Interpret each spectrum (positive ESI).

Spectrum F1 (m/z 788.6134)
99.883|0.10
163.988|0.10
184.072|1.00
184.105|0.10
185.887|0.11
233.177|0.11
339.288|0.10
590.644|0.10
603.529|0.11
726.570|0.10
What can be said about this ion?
Level 3: PC 36:1 | C44H86NO8P | [M+H]+. Eluted at 547 s.

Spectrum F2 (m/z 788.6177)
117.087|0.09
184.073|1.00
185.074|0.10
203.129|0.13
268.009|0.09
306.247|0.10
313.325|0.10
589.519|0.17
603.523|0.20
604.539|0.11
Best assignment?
Lipid: PC 36:1 (C44H86NO8P, [M+H]+). Eluted at 581 s.

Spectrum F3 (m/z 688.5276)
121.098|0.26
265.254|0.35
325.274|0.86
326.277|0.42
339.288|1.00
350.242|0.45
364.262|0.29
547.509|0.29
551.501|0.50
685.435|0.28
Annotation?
The ion is C38H75NO7P+. Likely class: Glycerophospholipids. Eluted at 603 s.

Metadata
MS platform: maXis
This injection: run type: blank
Data set: CF Strains Todd Hewitt Agar
Keywords: Cystic fibrosis, bacterial isolates
